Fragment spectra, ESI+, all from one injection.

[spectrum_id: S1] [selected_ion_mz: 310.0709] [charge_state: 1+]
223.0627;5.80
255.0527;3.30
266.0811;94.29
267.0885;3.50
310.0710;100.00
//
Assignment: Ion formula probably C17H12NO5+. Collision energy 27.5.
Fragment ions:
m/z 310.0710 C17H12NO5+ precursor
m/z 266.0811 C16H12NO3+ (CO2 lost)

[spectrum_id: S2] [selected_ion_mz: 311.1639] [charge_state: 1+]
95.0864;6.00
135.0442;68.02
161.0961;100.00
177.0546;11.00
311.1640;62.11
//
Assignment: [M+H]+, C20H22O3, COc1ccc(C(=O)CC(=O)c2ccc(C(C)(C)C)cc2)cc1, Avobenzone [level 2]. Collision energy 27.5.
Fragment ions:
m/z 311.1640 C20H23O3+ precursor
m/z 177.0546 C10H9O3+ (*C(=O)CC(=O)c1ccc(OC)cc1)
m/z 161.0961 C11H13O+ (*C(=O)c1ccc(C(C)(C)C)cc1)
m/z 135.0442 C8H7O2+ methylenedioxybenzyl or methoxybenzoyl
m/z 95.0864 C7H11+

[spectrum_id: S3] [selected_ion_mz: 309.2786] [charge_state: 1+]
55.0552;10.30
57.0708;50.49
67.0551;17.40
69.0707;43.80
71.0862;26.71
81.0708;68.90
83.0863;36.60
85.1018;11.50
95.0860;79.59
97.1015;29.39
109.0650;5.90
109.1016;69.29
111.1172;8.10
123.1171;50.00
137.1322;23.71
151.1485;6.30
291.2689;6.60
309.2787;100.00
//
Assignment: Ion formula C20H37O2+; adduct and structure open. Collision energy 27.5.
Fragment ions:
m/z 309.2787 C20H37O2+ precursor
m/z 291.2689 C20H35O+ (H2O lost)
m/z 151.1485 C11H19+
m/z 137.1322 C10H17+
m/z 123.1171 C9H15+
m/z 111.1172 C8H15+
m/z 109.1016 C8H13+
m/z 109.0650 C7H9O+
m/z 97.1015 C7H13+
m/z 95.0860 C7H11+
m/z 85.1018 C6H13+
m/z 83.0863 C6H11+
m/z 81.0708 C6H9+
m/z 71.0862 C5H11+
m/z 69.0707 C5H9+
m/z 67.0551 C5H7+
m/z 57.0708 C4H9+
m/z 55.0552 C4H7+

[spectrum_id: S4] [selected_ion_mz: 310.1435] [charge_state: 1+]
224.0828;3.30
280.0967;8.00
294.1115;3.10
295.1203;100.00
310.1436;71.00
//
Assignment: Ion formula C19H20NO3+; adduct and structure open. Collision energy 27.5.
Fragment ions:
m/z 310.1436 C19H20NO3+ precursor
m/z 295.1203 C18H17NO3+•
m/z 280.0967 C17H14NO3+ (C2H6 lost)

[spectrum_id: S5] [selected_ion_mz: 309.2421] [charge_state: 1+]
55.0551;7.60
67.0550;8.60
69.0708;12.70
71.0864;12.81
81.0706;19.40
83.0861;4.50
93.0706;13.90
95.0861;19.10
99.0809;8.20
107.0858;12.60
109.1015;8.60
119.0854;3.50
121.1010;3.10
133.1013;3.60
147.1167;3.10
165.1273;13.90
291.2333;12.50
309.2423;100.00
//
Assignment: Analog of FA 18:3;O; mass difference +14.0157, +CH2. Formula C19H32O3, [M+H]+. Suggests one more CH2 (methylated form or homolog). The link is tentative. Collision energy 27.5.
Fragment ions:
m/z 309.2423 C19H33O3+ precursor
m/z 291.2333 C19H31O2+ (H2O lost)
m/z 165.1273 C11H17O+
m/z 147.1167 C11H15+
m/z 133.1013 C10H13+
m/z 121.1010 C9H13+
m/z 119.0854 C9H11+
m/z 109.1015 C8H13+
m/z 107.0858 C8H11+
m/z 99.0809 C6H11O+
m/z 95.0861 C7H11+
m/z 93.0706 C7H9+
m/z 83.0861 C6H11+
m/z 81.0706 C6H9+
m/z 71.0864 C5H11+
m/z 69.0708 C5H9+
m/z 67.0550 C5H7+
m/z 55.0551 C4H7+

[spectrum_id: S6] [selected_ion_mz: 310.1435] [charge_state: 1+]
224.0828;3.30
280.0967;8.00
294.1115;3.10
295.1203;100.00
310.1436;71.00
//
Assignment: Ion formula C19H20NO3+; adduct and structure open. Collision energy 27.5.
Fragment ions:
m/z 310.1436 C19H20NO3+ precursor
m/z 295.1203 C18H17NO3+•
m/z 280.0967 C17H14NO3+ (C2H6 lost)

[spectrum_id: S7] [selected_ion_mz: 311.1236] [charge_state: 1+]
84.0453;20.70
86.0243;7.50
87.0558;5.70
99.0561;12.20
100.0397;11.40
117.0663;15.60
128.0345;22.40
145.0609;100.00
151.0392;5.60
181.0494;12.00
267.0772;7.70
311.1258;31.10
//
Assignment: Likely formula C14H18N2O6 ([M+H]+, ion C14H19N2O6+). Collision energy 27.5.
Fragment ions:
m/z 311.1258 C14H19N2O6+ precursor
m/z 181.0494 C9H9O4+
m/z 151.0392 C8H7O3+
m/z 145.0609 C5H9N2O3+
m/z 128.0345 C5H6NO3+
m/z 117.0663 C4H9N2O2+
m/z 100.0397 C4H6NO2+
m/z 99.0561 C4H7N2O+
m/z 87.0558 C3H7N2O+
m/z 86.0243 C3H4NO2+
m/z 84.0453 C4H6NO+

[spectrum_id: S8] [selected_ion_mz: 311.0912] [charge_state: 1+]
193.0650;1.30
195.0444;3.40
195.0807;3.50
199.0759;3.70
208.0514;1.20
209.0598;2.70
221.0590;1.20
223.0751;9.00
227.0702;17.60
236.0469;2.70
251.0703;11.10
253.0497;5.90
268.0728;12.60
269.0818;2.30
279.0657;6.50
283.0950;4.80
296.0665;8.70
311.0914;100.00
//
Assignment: Ion formula C18H15O5+; adduct and structure open. Collision energy 27.5.
Fragment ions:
m/z 311.0914 C18H15O5+ precursor
m/z 279.0657 C17H11O4+ (CH4O lost)
m/z 269.0818 C16H13O4+ (C2H2O lost)
m/z 268.0728 C16H12O4+•
m/z 253.0497 C15H9O4+ (C3H6O lost)
m/z 251.0703 C16H11O3+ (C2H4O2 lost)
m/z 236.0469 C15H8O3+•
m/z 227.0702 C14H11O3+ (C4H4O2 lost)
m/z 223.0751 C15H11O2+ (C3H4O3 lost)
m/z 221.0590 C15H9O2+ (C3H6O3 lost)
m/z 209.0598 C14H9O2+
m/z 199.0759 C13H11O2+
m/z 195.0807 C14H11O+
m/z 195.0444 C13H7O2+
m/z 193.0650 C14H9O+

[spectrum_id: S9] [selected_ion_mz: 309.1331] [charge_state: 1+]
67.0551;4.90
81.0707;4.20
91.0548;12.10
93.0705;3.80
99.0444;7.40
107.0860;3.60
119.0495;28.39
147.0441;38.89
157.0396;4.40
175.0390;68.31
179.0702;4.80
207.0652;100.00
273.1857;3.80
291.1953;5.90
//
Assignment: Likely formula C16H20O6 ([M+H]+, ion C16H21O6+). Collision energy 27.5.
Fragment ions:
m/z 207.0652 C11H11O4+
m/z 179.0702 C10H11O3+
m/z 175.0390 C10H7O3+
m/z 147.0441 C9H7O2+
m/z 119.0495 C8H7O+
m/z 99.0444 C5H7O2+
m/z 91.0548 C7H7+
m/z 81.0707 C6H9+
m/z 67.0551 C5H7+

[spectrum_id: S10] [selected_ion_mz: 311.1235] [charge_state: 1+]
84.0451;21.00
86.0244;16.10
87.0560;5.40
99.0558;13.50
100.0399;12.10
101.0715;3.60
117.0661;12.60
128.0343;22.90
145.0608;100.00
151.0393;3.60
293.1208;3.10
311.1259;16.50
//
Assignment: Likely formula C14H18N2O6 ([M+H]+, ion C14H19N2O6+). Collision energy 27.5.
Fragment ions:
m/z 311.1259 C14H19N2O6+ precursor
m/z 145.0608 C5H9N2O3+
m/z 128.0343 C5H6NO3+
m/z 117.0661 C4H9N2O2+
m/z 100.0399 C4H6NO2+
m/z 99.0558 C4H7N2O+
m/z 87.0560 C3H7N2O+
m/z 86.0244 C3H4NO2+
m/z 84.0451 C4H6NO+

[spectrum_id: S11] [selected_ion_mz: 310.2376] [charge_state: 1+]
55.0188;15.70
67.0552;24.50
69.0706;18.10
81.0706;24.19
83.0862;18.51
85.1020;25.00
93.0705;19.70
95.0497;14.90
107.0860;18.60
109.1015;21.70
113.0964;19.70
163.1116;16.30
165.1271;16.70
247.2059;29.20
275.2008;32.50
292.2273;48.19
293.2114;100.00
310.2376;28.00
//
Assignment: Ion formula C18H32NO3+; adduct and structure open. Collision energy 27.5.
Fragment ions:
m/z 310.2376 C18H32NO3+ precursor
m/z 293.2114 C18H29O3+ (NH3 lost)
m/z 292.2273 C18H30NO2+ (H2O lost)
m/z 275.2008 C18H27O2+ (H2O + NH3 lost)
m/z 247.2059 C17H27O+ (CH5NO2 lost)
m/z 165.1271 C11H17O+
m/z 163.1116 C11H15O+
m/z 113.0964 C7H13O+
m/z 109.1015 C8H13+
m/z 107.0860 C8H11+
m/z 95.0497 C6H7O+
m/z 93.0705 C7H9+
m/z 85.1020 C6H13+
m/z 83.0862 C6H11+
m/z 81.0706 C6H9+
m/z 69.0706 C5H9+
m/z 67.0552 C5H7+
m/z 55.0188 C3H3O+

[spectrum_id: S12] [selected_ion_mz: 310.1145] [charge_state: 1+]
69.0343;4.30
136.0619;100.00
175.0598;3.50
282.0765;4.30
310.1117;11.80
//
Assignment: Likely formula C12H15N5O5 ([M+H]+, ion C12H16N5O5+). Class: Purine nucleosides. Collision energy 27.5.
Fragment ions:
m/z 310.1117 C12H16N5O5+ precursor
m/z 136.0619 C5H6N5+
m/z 69.0343 C4H5O+
Ranked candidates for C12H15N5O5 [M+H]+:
24% CC(=O)OCC1OC(n2cnc3c(N)ncnc32)C(O)C1O
8% CC(=O)OC1C(O)C(CO)OC1n1cnc2c(N)ncnc21
6% CC(=O)OC1C(CO)OC(n2cnc3c(N)ncnc32)C1O
62% not listed

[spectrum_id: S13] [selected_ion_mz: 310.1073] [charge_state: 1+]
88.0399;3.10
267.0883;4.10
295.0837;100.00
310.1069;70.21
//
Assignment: Likely formula C18H15NO4 ([M+H]+, ion C18H16NO4+). Collision energy 27.5.
Fragment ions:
m/z 310.1069 C18H16NO4+ precursor
m/z 295.0837 C17H13NO4+•
Ranked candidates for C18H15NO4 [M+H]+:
37% Lunamarine, COc1ccc2c(=O)cc(-c3ccc4c(c3)OCO4)n(C)c2c1
63% not listed

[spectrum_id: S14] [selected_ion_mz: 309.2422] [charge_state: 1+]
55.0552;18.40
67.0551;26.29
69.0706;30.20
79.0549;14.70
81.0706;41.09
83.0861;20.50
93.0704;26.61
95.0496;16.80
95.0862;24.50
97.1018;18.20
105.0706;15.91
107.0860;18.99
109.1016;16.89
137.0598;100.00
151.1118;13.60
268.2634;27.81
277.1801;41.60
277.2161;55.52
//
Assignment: Ion formula C19H33O3+; adduct and structure open. Collision energy 27.5.
Fragment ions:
m/z 277.2161 C18H29O2+ (CH4O lost)
m/z 151.1118 C10H15O+
m/z 137.0598 C8H9O2+
m/z 109.1016 C8H13+
m/z 107.0860 C8H11+
m/z 105.0706 C8H9+
m/z 97.1018 C7H13+
m/z 95.0862 C7H11+
m/z 95.0496 C6H7O+
m/z 93.0704 C7H9+
m/z 83.0861 C6H11+
m/z 81.0706 C6H9+
m/z 79.0549 C6H7+
m/z 69.0706 C5H9+
m/z 67.0551 C5H7+
m/z 55.0552 C4H7+

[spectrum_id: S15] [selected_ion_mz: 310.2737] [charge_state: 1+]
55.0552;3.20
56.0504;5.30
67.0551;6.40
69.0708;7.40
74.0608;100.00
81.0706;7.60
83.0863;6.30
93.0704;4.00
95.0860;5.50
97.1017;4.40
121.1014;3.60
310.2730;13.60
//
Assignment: Ion formula C19H36NO2+; adduct and structure open. Collision energy 27.5.
Fragment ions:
m/z 310.2730 C19H36NO2+ precursor
m/z 97.1017 C7H13+
m/z 95.0860 C7H11+
m/z 93.0704 C7H9+
m/z 83.0863 C6H11+
m/z 81.0706 C6H9+
m/z 74.0608 C3H8NO+
m/z 69.0708 C5H9+
m/z 67.0551 C5H7+
m/z 56.0504 C3H6N+

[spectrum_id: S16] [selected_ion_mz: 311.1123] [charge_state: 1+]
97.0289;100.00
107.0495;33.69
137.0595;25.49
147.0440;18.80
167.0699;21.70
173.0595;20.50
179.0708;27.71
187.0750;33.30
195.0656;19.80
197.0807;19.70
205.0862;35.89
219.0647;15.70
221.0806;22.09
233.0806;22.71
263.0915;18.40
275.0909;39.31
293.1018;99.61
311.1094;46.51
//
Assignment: Ion formula C15H19O7+; adduct and structure open. Collision energy 27.5.
Fragment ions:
m/z 311.1094 C15H19O7+ precursor
m/z 293.1018 C15H17O6+ (H2O lost)
m/z 275.0909 C15H15O5+ (2 H2O lost)
m/z 263.0915 C14H15O5+ (CH4O2 lost)
m/z 233.0806 C13H13O4+ (C2H6O3 lost)
m/z 221.0806 C12H13O4+ (C3H6O3 lost)
m/z 219.0647 C12H11O4+ (C3H8O3 lost)
m/z 205.0862 C12H13O3+
m/z 197.0807 C10H13O4+
m/z 195.0656 C10H11O4+
m/z 187.0750 C12H11O2+
m/z 179.0708 C10H11O3+
m/z 173.0595 C11H9O2+
m/z 167.0699 C9H11O3+
m/z 147.0440 C9H7O2+
m/z 137.0595 C8H9O2+
m/z 107.0495 C7H7O+
m/z 97.0289 C5H5O2+

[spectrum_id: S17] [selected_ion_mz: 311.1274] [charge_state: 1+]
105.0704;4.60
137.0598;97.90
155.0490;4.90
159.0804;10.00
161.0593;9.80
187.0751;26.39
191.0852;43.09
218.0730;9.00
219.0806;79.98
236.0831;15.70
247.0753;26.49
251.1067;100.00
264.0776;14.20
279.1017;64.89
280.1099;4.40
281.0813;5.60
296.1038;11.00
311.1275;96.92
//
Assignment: Ion formula C19H19O4+; adduct and structure open. Collision energy 27.5.
Fragment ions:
m/z 311.1275 C19H19O4+ precursor
m/z 296.1038 C18H16O4+•
m/z 281.0813 C17H13O4+ (C2H6 lost)
m/z 279.1017 C18H15O3+ (CH4O lost)
m/z 264.0776 C17H12O3+•
m/z 251.1067 C17H15O2+ (C2H4O2 lost)
m/z 247.0753 C17H11O2+ (C2H8O2 lost)
m/z 236.0831 C16H12O2+•
m/z 219.0806 C16H11O+ (C3H8O3 lost)
m/z 191.0852 C15H11+
m/z 187.0751 C12H11O2+
m/z 161.0593 C10H9O2+
m/z 159.0804 C11H11O+
m/z 155.0490 C11H7O+
m/z 137.0598 C8H9O2+
m/z 105.0704 C8H9+

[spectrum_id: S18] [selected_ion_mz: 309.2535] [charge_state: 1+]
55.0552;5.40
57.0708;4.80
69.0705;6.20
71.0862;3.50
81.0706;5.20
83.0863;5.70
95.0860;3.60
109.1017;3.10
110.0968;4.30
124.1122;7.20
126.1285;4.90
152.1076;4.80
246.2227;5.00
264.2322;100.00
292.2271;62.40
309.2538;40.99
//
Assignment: Ion formula C18H33N2O2+; adduct and structure open. Collision energy 27.5.
Fragment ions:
m/z 309.2538 C18H33N2O2+ precursor
m/z 292.2271 C18H30NO2+ (NH3 lost)
m/z 264.2322 C17H30NO+ (CH3NO lost)
m/z 246.2227 C17H28N+ (CH5NO2 lost)
m/z 152.1076 C9H14NO+
m/z 126.1285 C8H16N+
m/z 124.1122 C8H14N+
m/z 110.0968 C7H12N+
m/z 83.0863 C6H11+
m/z 81.0706 C6H9+
m/z 69.0705 C5H9+
m/z 57.0708 C4H9+
m/z 55.0552 C4H7+

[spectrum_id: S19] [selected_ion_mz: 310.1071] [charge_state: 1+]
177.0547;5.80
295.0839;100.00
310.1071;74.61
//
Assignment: Ion formula C18H16NO4+; adduct and structure open. Collision energy 27.5.
Fragment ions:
m/z 310.1071 C18H16NO4+ precursor
m/z 295.0839 C17H13NO4+•
m/z 177.0547 C10H9O3+

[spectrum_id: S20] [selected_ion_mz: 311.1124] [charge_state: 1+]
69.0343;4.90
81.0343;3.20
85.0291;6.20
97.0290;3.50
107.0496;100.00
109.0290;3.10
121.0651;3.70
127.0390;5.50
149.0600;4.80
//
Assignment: Ion formula C15H19O7+; adduct and structure open. Collision energy 27.5.
Fragment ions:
m/z 149.0600 C9H9O2+
m/z 127.0390 C6H7O3+
m/z 107.0496 C7H7O+
m/z 85.0291 C4H5O2+
m/z 69.0343 C4H5O+

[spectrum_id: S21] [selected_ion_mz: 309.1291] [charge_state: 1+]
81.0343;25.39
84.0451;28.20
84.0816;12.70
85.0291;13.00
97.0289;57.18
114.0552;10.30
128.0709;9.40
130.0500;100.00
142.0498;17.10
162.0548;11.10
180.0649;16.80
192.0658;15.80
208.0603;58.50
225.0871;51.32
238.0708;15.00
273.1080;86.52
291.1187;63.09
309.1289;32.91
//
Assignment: Likely formula C11H20N2O8 ([M+H]+, ion C11H21N2O8+). Collision energy 27.5.
Fragment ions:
m/z 309.1289 C11H21N2O8+ precursor
m/z 291.1187 C11H19N2O7+ (H2O lost)
m/z 273.1080 C11H17N2O6+ (2 H2O lost)
m/z 238.0708 C11H12NO5+ (H9NO3 lost)
m/z 225.0871 C10H13N2O4+ (CH8O4 lost)
m/z 208.0603 C10H10NO4+
m/z 192.0658 C10H10NO3+
m/z 180.0649 C9H10NO3+
m/z 162.0548 C9H8NO2+
m/z 142.0498 C6H8NO3+
m/z 130.0500 C5H8NO3+
m/z 128.0709 C6H10NO2+
m/z 114.0552 C5H8NO2+
m/z 97.0289 C5H5O2+
m/z 85.0291 C4H5O2+
m/z 84.0816 C5H10N+
m/z 84.0451 C4H6NO+
m/z 81.0343 C5H5O+
Ranked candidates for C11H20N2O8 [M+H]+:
45% NC(=O)CCC(NCC(=O)C(O)C(O)C(O)CO)C(=O)O
3% NC(=O)CCC(NC(C=O)C(O)C(O)C(O)CO)C(=O)O (in silico)
52% not listed

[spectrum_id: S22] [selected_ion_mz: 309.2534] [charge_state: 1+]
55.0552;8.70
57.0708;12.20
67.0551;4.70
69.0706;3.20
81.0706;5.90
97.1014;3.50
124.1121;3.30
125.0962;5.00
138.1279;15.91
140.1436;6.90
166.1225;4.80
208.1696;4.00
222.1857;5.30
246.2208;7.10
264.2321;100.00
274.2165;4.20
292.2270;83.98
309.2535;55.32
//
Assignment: Ion formula C18H33N2O2+; adduct and structure open. Collision energy 27.5.
Fragment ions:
m/z 309.2535 C18H33N2O2+ precursor
m/z 292.2270 C18H30NO2+ (NH3 lost)
m/z 274.2165 C18H28NO+ (H2O + NH3 lost)
m/z 264.2321 C17H30NO+ (CH3NO lost)
m/z 246.2208 C17H28N+ (CH5NO2 lost)
m/z 222.1857 C14H24NO+ (C4H9NO lost)
m/z 208.1696 C13H22NO+
m/z 166.1225 C10H16NO+
m/z 140.1436 C9H18N+
m/z 138.1279 C9H16N+
m/z 125.0962 C8H13O+
m/z 81.0706 C6H9+
m/z 67.0551 C5H7+
m/z 57.0708 C4H9+
m/z 55.0552 C4H7+

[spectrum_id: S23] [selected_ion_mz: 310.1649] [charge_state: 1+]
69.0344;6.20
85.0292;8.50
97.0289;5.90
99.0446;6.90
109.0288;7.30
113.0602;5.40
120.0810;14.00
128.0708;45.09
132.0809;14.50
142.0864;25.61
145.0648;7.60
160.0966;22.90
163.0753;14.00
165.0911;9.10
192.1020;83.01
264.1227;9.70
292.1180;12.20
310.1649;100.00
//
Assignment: Ion formula C16H24NO5+; adduct and structure open. Collision energy 27.5.
Fragment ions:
m/z 310.1649 C16H24NO5+ precursor
m/z 264.1227 C14H18NO4+ (C2H6O lost)
m/z 192.1020 C11H14NO2+
m/z 165.0911 C10H13O2+
m/z 163.0753 C10H11O2+
m/z 160.0966 C7H14NO3+
m/z 145.0648 C10H9O+
m/z 142.0864 C7H12NO2+
m/z 132.0809 C9H10N+
m/z 128.0708 C6H10NO2+
m/z 120.0810 C8H10N+
m/z 113.0602 C6H9O2+
m/z 109.0288 C6H5O2+
m/z 99.0446 C5H7O2+
m/z 97.0289 C5H5O2+
m/z 85.0292 C4H5O2+
m/z 69.0344 C4H5O+

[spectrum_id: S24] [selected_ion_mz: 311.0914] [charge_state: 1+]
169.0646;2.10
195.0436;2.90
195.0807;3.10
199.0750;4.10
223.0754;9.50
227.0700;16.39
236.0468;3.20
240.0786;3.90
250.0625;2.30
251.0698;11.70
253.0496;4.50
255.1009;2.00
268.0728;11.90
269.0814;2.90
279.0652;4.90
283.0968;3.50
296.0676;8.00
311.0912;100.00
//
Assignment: Ion formula C18H15O5+; adduct and structure open. Collision energy 27.5.
Fragment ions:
m/z 311.0912 C18H15O5+ precursor
m/z 296.0676 C17H12O5+•
m/z 283.0968 C17H15O4+ (CO lost)
m/z 279.0652 C17H11O4+ (CH4O lost)
m/z 269.0814 C16H13O4+ (C2H2O lost)
m/z 268.0728 C16H12O4+•
m/z 255.1009 C16H15O3+ (C2O2 lost)
m/z 253.0496 C15H9O4+ (C3H6O lost)
m/z 251.0698 C16H11O3+ (C2H4O2 lost)
m/z 250.0625 C16H10O3+•
m/z 240.0786 C15H12O3+•
m/z 236.0468 C15H8O3+•
m/z 227.0700 C14H11O3+ (C4H4O2 lost)
m/z 223.0754 C15H11O2+ (C3H4O3 lost)
m/z 199.0750 C13H11O2+
m/z 195.0807 C14H11O+
m/z 195.0436 C13H7O2+
m/z 169.0646 C12H9O+

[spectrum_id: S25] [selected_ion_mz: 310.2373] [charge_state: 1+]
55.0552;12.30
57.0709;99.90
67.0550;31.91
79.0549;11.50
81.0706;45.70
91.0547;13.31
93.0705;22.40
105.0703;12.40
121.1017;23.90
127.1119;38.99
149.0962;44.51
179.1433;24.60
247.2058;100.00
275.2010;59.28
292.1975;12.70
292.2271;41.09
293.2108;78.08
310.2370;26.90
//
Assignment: Ion formula C18H32NO3+; adduct and structure open. Collision energy 27.5.
Fragment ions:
m/z 310.2370 C18H32NO3+ precursor
m/z 293.2108 C18H29O3+ (NH3 lost)
m/z 292.2271 C18H30NO2+ (H2O lost)
m/z 275.2010 C18H27O2+ (H2O + NH3 lost)
m/z 247.2058 C17H27O+ (CH5NO2 lost)
m/z 179.1433 C12H19O+
m/z 149.0962 C10H13O+
m/z 127.1119 C8H15O+
m/z 121.1017 C9H13+
m/z 105.0703 C8H9+
m/z 93.0705 C7H9+
m/z 91.0547 C7H7+
m/z 81.0706 C6H9+
m/z 79.0549 C6H7+
m/z 67.0550 C5H7+
m/z 57.0709 C4H9+
m/z 55.0552 C4H7+

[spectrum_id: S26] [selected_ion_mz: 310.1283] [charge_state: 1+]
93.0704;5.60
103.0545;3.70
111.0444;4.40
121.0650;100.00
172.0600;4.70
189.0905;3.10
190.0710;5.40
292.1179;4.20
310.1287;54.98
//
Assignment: Ion formula C15H20NO6+; adduct and structure open. Collision energy 27.5.
Fragment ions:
m/z 310.1287 C15H20NO6+ precursor
m/z 292.1179 C15H18NO5+ (H2O lost)
m/z 190.0710 C7H12NO5+
m/z 172.0600 C7H10NO4+
m/z 121.0650 C8H9O+
m/z 111.0444 C6H7O2+
m/z 93.0704 C7H9+

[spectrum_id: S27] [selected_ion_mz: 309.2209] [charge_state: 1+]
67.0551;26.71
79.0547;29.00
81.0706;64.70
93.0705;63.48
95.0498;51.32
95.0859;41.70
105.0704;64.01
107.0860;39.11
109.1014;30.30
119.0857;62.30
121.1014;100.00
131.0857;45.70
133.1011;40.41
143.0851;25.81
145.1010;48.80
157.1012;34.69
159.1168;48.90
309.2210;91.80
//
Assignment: Ion formula C22H29O+; adduct and structure open. Collision energy 27.5.
Fragment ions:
m/z 309.2210 C22H29O+ precursor
m/z 159.1168 C12H15+
m/z 157.1012 C12H13+
m/z 145.1010 C11H13+
m/z 143.0851 C11H11+
m/z 133.1011 C10H13+
m/z 131.0857 C10H11+
m/z 121.1014 C9H13+
m/z 119.0857 C9H11+
m/z 109.1014 C8H13+
m/z 107.0860 C8H11+
m/z 105.0704 C8H9+
m/z 95.0859 C7H11+
m/z 95.0498 C6H7O+
m/z 93.0705 C7H9+
m/z 81.0706 C6H9+
m/z 79.0547 C6H7+
m/z 67.0551 C5H7+
Ranked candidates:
19% CC(C=CC=C(C)C=CC1C(C)=CC(O)CC1(C)C)=CC=CC=O as [M+H-H2O]+
11% CC(C=CC=C(C)C=CC=CC1=C(C)C=CCC1(C)C)=CC=O as [M+H]+
4% 2,6,11,15-tetramethyloctadeca-2,4,6,8,10,12,14,16-octaenal, CC=CC(C)=CC=CC(C)=CC=CC=C(C)C=CC=C(C)C=O as [M+H]+
66% not listed

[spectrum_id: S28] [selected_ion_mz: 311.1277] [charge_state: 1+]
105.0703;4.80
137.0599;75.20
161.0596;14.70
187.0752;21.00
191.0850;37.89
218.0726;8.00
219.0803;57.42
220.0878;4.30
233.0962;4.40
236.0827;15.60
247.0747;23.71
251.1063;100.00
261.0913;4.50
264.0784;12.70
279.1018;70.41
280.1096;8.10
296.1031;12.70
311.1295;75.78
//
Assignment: Ion formula C19H19O4+; adduct and structure open. Collision energy 27.5.
Fragment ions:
m/z 311.1295 C19H19O4+ precursor
m/z 279.1018 C18H15O3+ (CH4O lost)
m/z 264.0784 C17H12O3+•
m/z 261.0913 C18H13O2+ (CH6O2 lost)
m/z 251.1063 C17H15O2+ (C2H4O2 lost)
m/z 247.0747 C17H11O2+ (C2H8O2 lost)
m/z 236.0827 C16H12O2+•
m/z 233.0962 C17H13O+ (C2H6O3 lost)
m/z 219.0803 C16H11O+ (C3H8O3 lost)
m/z 191.0850 C15H11+
m/z 187.0752 C12H11O2+
m/z 161.0596 C10H9O2+
m/z 137.0599 C8H9O2+
m/z 105.0703 C8H9+

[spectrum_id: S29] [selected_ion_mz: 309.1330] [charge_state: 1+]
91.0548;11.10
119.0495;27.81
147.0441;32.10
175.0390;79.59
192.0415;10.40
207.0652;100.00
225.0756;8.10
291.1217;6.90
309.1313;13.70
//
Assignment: Likely formula C16H20O6 ([M+H]+, ion C16H21O6+). Collision energy 27.5.
Fragment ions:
m/z 309.1313 C16H21O6+ precursor
m/z 291.1217 C16H19O5+ (H2O lost)
m/z 225.0756 C11H13O5+ (C5H8O lost)
m/z 207.0652 C11H11O4+
m/z 192.0415 C10H8O4+•
m/z 175.0390 C10H7O3+
m/z 147.0441 C9H7O2+
m/z 119.0495 C8H7O+
m/z 91.0548 C7H7+

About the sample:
Organism listed for the study: Coptis chinensis
Instrument: Q Exactive
Data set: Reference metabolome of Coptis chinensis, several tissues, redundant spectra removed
